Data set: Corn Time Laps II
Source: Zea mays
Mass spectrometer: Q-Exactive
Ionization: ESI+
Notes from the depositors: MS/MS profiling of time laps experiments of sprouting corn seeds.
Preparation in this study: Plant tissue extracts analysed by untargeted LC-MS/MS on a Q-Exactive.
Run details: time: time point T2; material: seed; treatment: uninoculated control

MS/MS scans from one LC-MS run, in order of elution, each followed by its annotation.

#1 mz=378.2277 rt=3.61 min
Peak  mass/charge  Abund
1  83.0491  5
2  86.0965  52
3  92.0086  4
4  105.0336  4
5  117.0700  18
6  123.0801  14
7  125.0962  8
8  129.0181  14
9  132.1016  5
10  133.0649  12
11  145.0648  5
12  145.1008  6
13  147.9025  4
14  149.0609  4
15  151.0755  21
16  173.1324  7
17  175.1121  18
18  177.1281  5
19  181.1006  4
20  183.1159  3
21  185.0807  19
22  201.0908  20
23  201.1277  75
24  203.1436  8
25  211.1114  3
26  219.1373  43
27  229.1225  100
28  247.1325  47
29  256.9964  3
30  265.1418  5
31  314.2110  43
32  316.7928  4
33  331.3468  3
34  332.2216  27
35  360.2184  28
Ion C21H32NO5+, likely [M+H]+ of C21H31NO5; structure open. Estimated probability 0.96.
Annotated peaks: 360.2184: C21H30NO4+ (H2O lost) | 332.2216: C20H30NO3+ (CH2O2 lost) | 314.2110: C20H28NO2+ (CH2O2 + H2O lost) | 247.1325: C15H19O3+ | 229.1225: C15H17O2+ | 219.1373: C14H19O2+ | 203.1436: C14H19O+ | 201.1277: C14H17O+ | 201.0908: C13H13O2+ | 185.0807: C9H13O4+ | 177.1281: C12H17O+ | 175.1121: C12H15O+ | 173.1324: C13H17+ | 151.0755: C9H11O2+ | 145.1008: C11H13+ | 145.0648: C10H9O+ | 133.0649: C9H9O+ | 132.1016: C6H14NO2+ | 129.0181: C5H5O4+ | 125.0962: C8H13O+ | 123.0801: C8H11O+ | 117.0700: C9H9+ | 86.0965: C5H12N+ | 83.0491: C5H7O+

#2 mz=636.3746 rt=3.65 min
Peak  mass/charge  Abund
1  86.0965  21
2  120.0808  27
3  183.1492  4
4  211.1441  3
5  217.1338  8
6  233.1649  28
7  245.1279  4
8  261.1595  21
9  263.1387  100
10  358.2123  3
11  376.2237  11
Ion C35H50N5O6+, likely [M+H]+ of C35H49N5O6; structure open. Estimated probability 0.98.
Annotated peaks: 376.2237: C20H30N3O4+ | 263.1387: C14H19N2O3+ | 261.1595: C15H21N2O2+ | 245.1279: C14H17N2O2+ | 233.1649: C14H21N2O+ | 217.1338: C13H17N2O+ | 120.0808: C8H10N+ | 86.0965: C5H12N+

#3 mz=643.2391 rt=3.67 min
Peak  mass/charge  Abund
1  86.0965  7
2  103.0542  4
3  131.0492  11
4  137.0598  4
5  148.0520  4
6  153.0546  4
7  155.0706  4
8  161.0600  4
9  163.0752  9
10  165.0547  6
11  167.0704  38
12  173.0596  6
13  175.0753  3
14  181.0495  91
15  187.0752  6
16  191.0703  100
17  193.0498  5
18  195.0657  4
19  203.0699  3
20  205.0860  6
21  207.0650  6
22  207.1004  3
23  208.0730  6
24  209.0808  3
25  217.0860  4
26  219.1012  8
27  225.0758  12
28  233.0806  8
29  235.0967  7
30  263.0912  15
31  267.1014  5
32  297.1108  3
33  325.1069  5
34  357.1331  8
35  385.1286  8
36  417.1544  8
[M+H]+ of HDPP-syringaresinol (C33H38O13); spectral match. C(=O)(c1cc(OC)c(O)c(OC)c1)C(CO)Oc1c(OC)cc(C2OCC3C(c4cc(OC)c(O)c(OC)c4)OCC23)cc1OC.
Annotated peaks: 417.1544: C22H25O8+ | 385.1286: C21H21O7+ | 357.1331: C20H21O6+ | 325.1069: C19H17O5+ | 297.1108: C18H17O4+ | 267.1014: C17H15O3+ | 263.0912: C14H15O5+ | 235.0967: C13H15O4+ | 233.0806: C13H13O4+ | 225.0758: C11H13O5+ (*C(CO)C(=O)c1cc(OC)c(O)c(OC)c1) | 219.1012: C13H15O3+ | 217.0860: C13H13O3+ | 209.0808: C11H13O4+ | 207.0650: C11H11O4+ | 205.0860: C12H13O3+ | 203.0699: C12H11O3+ | 195.0657: C10H11O4+ | 191.0703: C11H11O3+ | 187.0752: C12H11O2+ | 181.0495: C9H9O4+ (*C(=O)c1cc(OC)c(O)c(OC)c1) | 175.0753: C11H11O2+ | 173.0596: C11H9O2+ | 167.0704: C9H11O3+ | 165.0547: C9H9O3+ | 163.0752: C10H11O2+ | 161.0600: C10H9O2+ | 155.0706: C8H11O3+ (*c1cc(OC)c(O)c(OC)c1) | 153.0546: C8H9O3+ (*c1cc(OC)c(O)c(OC)c1) | 137.0598: C8H9O2+ | 131.0492: C9H7O+ | 103.0542: C8H7+

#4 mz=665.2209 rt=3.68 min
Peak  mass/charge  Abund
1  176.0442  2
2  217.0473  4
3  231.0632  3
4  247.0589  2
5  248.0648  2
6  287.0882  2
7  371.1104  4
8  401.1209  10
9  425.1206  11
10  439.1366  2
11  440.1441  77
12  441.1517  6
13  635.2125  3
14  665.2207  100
Ion C33H38NaO13+, likely [M+Na]+ of C33H38O13; structure open. Likely class: Furanoid lignans. Estimated probability 0.99.
Structure candidates for C33H38O13 [M+Na]+, most likely first: 23% HDPP-syringaresinol, COc1cc(C(=O)C(CO)Oc2c(OC)cc(C3OCC4C(c5cc(OC)c(O)c(OC)c5)OCC34)cc2OC)cc(OC)c1O (in silico) | 77% not listed
Annotated peaks: 665.2207: C33H38NaO13+ precursor | 441.1517: C22H26NaO8+ | 440.1441: C22H25NaO8+• | 425.1206: C21H22NaO8+ | 401.1209: C19H22NaO8+ | 371.1104: C18H20NaO7+ | 231.0632: C11H12NaO4+ | 217.0473: C10H10NaO4+

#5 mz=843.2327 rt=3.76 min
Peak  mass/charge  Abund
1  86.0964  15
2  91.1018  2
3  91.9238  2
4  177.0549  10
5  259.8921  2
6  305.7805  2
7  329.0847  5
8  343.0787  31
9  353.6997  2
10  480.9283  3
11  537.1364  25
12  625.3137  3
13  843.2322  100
Unassigned.

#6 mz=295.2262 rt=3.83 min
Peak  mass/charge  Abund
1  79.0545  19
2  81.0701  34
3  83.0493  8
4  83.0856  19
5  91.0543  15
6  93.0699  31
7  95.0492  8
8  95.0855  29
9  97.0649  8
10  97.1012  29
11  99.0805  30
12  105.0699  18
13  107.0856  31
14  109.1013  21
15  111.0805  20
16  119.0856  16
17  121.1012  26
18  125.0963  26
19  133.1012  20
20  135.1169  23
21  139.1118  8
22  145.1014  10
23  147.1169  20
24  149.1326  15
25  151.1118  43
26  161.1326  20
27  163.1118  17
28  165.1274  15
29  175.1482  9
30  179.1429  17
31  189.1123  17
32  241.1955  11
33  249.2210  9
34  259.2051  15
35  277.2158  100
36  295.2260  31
The ion is C18H31O3+. May be an in-source fragment. Estimated probability 1.00.
Annotated peaks: 295.2260: C18H31O3+ precursor | 277.2158: C18H29O2+ (H2O lost) | 259.2051: C18H27O+ (2 H2O lost) | 249.2210: C17H29O+ (CH2O2 lost) | 241.1955: C18H25+ (3 H2O lost) | 179.1429: C12H19O+ | 175.1482: C13H19+ | 165.1274: C11H17O+ | 163.1118: C11H15O+ | 161.1326: C12H17+ | 151.1118: C10H15O+ | 149.1326: C11H17+ | 147.1169: C11H15+ | 145.1014: C11H13+ | 139.1118: C9H15O+ | 135.1169: C10H15+ | 133.1012: C10H13+ | 125.0963: C8H13O+ | 121.1012: C9H13+ | 119.0856: C9H11+ | 111.0805: C7H11O+ | 109.1013: C8H13+ | 107.0856: C8H11+ | 105.0699: C8H9+ | 99.0805: C6H11O+ | 97.1012: C7H13+ | 97.0649: C6H9O+ | 95.0855: C7H11+ | 95.0492: C6H7O+ | 93.0699: C7H9+ | 91.0543: C7H7+ | 83.0856: C6H11+ | 83.0493: C5H7O+ | 81.0701: C6H9+ | 79.0545: C6H7+

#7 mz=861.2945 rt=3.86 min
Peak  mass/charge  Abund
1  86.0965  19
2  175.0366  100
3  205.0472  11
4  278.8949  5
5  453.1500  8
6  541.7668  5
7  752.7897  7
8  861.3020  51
Not annotated.

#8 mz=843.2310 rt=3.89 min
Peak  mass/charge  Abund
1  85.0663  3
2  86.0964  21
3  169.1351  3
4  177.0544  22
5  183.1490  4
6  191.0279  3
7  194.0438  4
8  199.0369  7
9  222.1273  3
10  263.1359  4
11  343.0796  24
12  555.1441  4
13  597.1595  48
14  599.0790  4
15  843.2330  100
Not annotated.

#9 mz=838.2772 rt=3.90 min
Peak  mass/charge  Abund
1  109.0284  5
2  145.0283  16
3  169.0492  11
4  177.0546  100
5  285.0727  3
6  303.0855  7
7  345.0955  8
[M+NH4]+ of C38H44O20: Smiglaside C (Not validated), COc1cc(C=CC(=O)OCC2OC(CO)(OC3OC(COC(C)=O)C(OC(C)=O)C(O)C3OC(C)=O)C(OC(=O)C=Cc3ccc(O)c(OC)c3)C2O)ccc1O, or an isomer much like it. Estimated probability 0.97.
Structure candidates for C38H44O20 [M+NH4]+, most likely first: 35% Smiglaside C (Not validated), COc1cc(C=CC(=O)OCC2OC(CO)(OC3OC(COC(C)=O)C(OC(C)=O)C(O)C3OC(C)=O)C(OC(=O)C=Cc3ccc(O)c(OC)c3)C2O)ccc1O | 3% COc1cc(C=CC(=O)OCC2OC(COC(C)=O)(OC3OC(COC(C)=O)C(O)C(O)C3O)C(OC(=O)C=Cc3ccc(O)c(OC)c3)C2OC(C)=O)ccc1O | 62% not listed
Annotated peaks: 345.0955: C18H17O7+ | 303.0855: C16H15O6+ | 177.0546: C10H9O3+ | 169.0492: C8H9O4+ | 145.0283: C9H5O2+ | 109.0284: C6H5O2+

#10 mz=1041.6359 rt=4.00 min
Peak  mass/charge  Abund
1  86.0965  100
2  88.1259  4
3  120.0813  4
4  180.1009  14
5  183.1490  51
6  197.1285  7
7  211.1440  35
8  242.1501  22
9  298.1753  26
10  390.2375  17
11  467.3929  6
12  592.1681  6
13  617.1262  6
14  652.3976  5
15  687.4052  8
No confident match or formula.

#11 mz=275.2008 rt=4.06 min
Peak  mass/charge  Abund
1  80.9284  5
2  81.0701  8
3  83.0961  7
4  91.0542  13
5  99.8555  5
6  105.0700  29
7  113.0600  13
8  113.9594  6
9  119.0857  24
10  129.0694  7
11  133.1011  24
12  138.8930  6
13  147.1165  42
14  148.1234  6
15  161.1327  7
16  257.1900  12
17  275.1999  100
The ion is C18H27O2+. Estimated probability 0.99.
Annotated peaks: 275.1999: C18H27O2+ precursor | 257.1900: C18H25O+ (H2O lost) | 161.1327: C12H17+ | 147.1165: C11H15+ | 133.1011: C10H13+ | 129.0694: C10H9+ | 119.0857: C9H11+ | 113.0600: C6H9O2+ | 105.0700: C8H9+ | 91.0542: C7H7+ | 81.0701: C6H9+

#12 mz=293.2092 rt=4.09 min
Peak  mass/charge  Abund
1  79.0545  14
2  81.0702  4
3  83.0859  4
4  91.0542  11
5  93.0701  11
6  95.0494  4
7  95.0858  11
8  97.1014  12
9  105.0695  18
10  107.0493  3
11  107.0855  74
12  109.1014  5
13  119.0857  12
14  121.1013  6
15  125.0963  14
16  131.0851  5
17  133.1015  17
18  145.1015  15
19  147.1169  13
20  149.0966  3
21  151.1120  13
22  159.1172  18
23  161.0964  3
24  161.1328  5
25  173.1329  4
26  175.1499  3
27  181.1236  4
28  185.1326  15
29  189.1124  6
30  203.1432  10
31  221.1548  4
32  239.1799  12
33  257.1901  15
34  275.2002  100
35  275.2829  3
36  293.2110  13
The ion is C18H29O3+. Estimated probability 1.00.
Annotated peaks: 293.2110: C18H29O3+ precursor | 275.2002: C18H27O2+ (H2O lost) | 257.1901: C18H25O+ (2 H2O lost) | 239.1799: C18H23+ (3 H2O lost) | 221.1548: C14H21O2+ (C4H8O lost) | 203.1432: C14H19O+ (C4H10O2 lost) | 173.1329: C13H17+ | 161.1328: C12H17+ | 159.1172: C12H15+ | 151.1120: C10H15O+ | 147.1169: C11H15+ | 145.1015: C11H13+ | 133.1015: C10H13+ | 131.0851: C10H11+ | 125.0963: C8H13O+ | 121.1013: C9H13+ | 119.0857: C9H11+ | 109.1014: C8H13+ | 107.0855: C8H11+ | 105.0695: C8H9+ | 97.1014: C7H13+ | 95.0858: C7H11+ | 95.0494: C6H7O+ | 93.0701: C7H9+ | 91.0542: C7H7+ | 83.0859: C6H11+ | 79.0545: C6H7+
